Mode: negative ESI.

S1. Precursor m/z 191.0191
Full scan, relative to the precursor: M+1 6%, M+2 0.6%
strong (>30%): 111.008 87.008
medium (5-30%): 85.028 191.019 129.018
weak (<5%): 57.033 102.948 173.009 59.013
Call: [M-H]-, C6H8O7, O=C(O)CC(O)(CC(=O)O)C(=O)O, Citric acid [level 2]. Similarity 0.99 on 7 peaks. Retention 13.6 min. Collision energy 30.
Peak formulas, by exact mass: 191.019 precursor; 129.018 C5H5O4- (CH2O3 lost); 111.008 C5H3O3- (CH4O4 lost); 87.008 C3H3O3- (C3H4O4 lost); 85.028 C4H5O2- (C2H2O5 lost); 57.033 C3H5O- (C3H2O6 lost)

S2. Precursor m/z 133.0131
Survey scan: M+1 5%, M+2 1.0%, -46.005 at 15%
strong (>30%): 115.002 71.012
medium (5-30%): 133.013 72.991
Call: Composition C4H5O5-; not identified further. Retention 13.7 min. Collision energy 30.
Peak formulas, by exact mass: 133.013 precursor; 115.002 C4H3O4- (H2O lost); 72.991 C2HO3- (C2H4O2 lost); 71.012 C3H3O2- (CH2O3 lost)

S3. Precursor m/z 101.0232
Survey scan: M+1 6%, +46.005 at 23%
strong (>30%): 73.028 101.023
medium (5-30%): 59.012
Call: Composition C4H5O3-; not identified further. Retention 13.7 min. Collision energy 30.
Peak formulas, by exact mass: 101.023 precursor; 73.028 C3H5O2- (CO lost); 59.012 C2H3O2- (C2H2O lost)

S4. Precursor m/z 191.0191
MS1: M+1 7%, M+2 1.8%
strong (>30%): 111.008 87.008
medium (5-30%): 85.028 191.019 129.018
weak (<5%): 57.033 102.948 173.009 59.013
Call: Neutral formula C6H8O7 ([M-H]-); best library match Citric acid, SMILES O=C(O)CC(O)(CC(=O)O)C(=O)O. (Organic acids and derivatives / Carboxylic acids and derivatives). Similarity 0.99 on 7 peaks. Retention 13.7 min. Collision energy 30.
Peak formulas, by exact mass: 191.019 precursor; 173.009 C6H5O6- (H2O lost); 129.018 C5H5O4- (CH2O3 lost); 111.008 C5H3O3- (CH4O4 lost); 87.008 C3H3O3- (C3H4O4 lost); 85.028 C4H5O2- (C2H2O5 lost); 57.033 C3H5O- (C3H2O6 lost)

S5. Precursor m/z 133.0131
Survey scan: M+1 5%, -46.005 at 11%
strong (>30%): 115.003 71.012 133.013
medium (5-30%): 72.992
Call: Composition C4H5O5-; not identified further. Retention 13.6 min. Collision energy 30.
Peak formulas, by exact mass: 133.013 precursor; 115.003 C4H3O4- (H2O lost); 72.992 C2HO3- (C2H4O2 lost); 71.012 C3H3O2- (CH2O3 lost)

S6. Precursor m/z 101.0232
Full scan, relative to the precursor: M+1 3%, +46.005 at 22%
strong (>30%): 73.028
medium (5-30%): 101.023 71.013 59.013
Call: Composition C4H5O3-; not identified further. Retention 13.8 min. Collision energy 30.
Peak formulas, by exact mass: 101.023 precursor; 73.028 C3H5O2- (CO lost); 71.013 C3H3O2- (CH2O lost); 59.013 C2H3O2- (C2H2O lost)

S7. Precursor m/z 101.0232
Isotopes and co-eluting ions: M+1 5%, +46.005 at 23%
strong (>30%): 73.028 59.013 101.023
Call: Composition C4H5O3-; not identified further. Retention 13.6 min. Collision energy 30.
Peak formulas, by exact mass: 101.023 precursor; 73.028 C3H5O2- (CO lost); 59.013 C2H3O2- (C2H2O lost)

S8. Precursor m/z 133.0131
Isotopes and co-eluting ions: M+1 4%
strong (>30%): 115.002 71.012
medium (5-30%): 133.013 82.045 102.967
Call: Composition C4H5O5-; not identified further. Retention 13.8 min. Collision energy 30.
Peak formulas, by exact mass: 133.013 precursor; 115.002 C4H3O4- (H2O lost); 71.012 C3H3O2- (CH2O3 lost)

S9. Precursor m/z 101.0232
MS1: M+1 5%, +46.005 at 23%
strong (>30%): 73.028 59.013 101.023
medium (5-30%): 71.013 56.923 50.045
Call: Composition C4H5O3-; not identified further. Retention 13.6 min. Collision energy 30.
Peak formulas, by exact mass: 101.023 precursor; 73.028 C3H5O2- (CO lost); 71.013 C3H3O2- (CH2O lost); 59.013 C2H3O2- (C2H2O lost)

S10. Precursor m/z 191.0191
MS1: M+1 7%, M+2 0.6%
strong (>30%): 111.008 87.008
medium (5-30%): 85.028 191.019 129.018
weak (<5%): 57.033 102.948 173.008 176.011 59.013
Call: Neutral formula C6H8O7 ([M-H]-); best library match Citric acid, SMILES OC(=O)C(O)(CC(=O)O)CC(=O)O. Compound class: Organic acids and derivatives / Carboxylic acids and derivatives. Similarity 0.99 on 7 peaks. Retention 13.7 min. Collision energy 30.
Peak formulas, by exact mass: 191.019 precursor; 173.008 C6H5O6- (H2O lost); 129.018 C5H5O4- (CH2O3 lost); 111.008 C5H3O3- (CH4O4 lost); 87.008 C3H3O3- (C3H4O4 lost); 85.028 C4H5O2- (C2H2O5 lost); 57.033 C3H5O- (C3H2O6 lost)

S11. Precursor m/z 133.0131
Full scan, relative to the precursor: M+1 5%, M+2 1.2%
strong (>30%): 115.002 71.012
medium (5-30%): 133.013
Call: Composition C4H5O5-; not identified further. Retention 13.7 min. Collision energy 30.
Peak formulas, by exact mass: 133.013 precursor; 115.002 C4H3O4- (H2O lost); 71.012 C3H3O2- (CH2O3 lost)

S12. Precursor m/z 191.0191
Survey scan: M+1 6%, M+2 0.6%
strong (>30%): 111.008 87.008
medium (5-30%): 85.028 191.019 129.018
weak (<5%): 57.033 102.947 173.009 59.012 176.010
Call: Citric acid, C6H8O7, [M-H]-, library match (level 2). SMILES O=C(O)CC(O)(CC(=O)O)C(=O)O. (Organic acids and derivatives > Carboxylic acids and derivatives). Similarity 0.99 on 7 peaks. Retention 13.8 min. Collision energy 30.
Peak formulas, by exact mass: 191.019 precursor; 173.009 C6H5O6- (H2O lost); 129.018 C5H5O4- (CH2O3 lost); 111.008 C5H3O3- (CH4O4 lost); 87.008 C3H3O3- (C3H4O4 lost); 85.028 C4H5O2- (C2H2O5 lost); 57.033 C3H5O- (C3H2O6 lost)

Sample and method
Organism or sample type: Arabidopsis thaliana
Mass spectrometer: Thermo Q Exactive HF hybrid Orbitrap
Preparation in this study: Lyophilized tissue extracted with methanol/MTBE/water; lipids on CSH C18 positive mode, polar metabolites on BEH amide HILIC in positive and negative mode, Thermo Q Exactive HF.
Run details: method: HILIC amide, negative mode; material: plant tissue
Data set: Arabidopsis Nit1 knockout metabolomics
Accession: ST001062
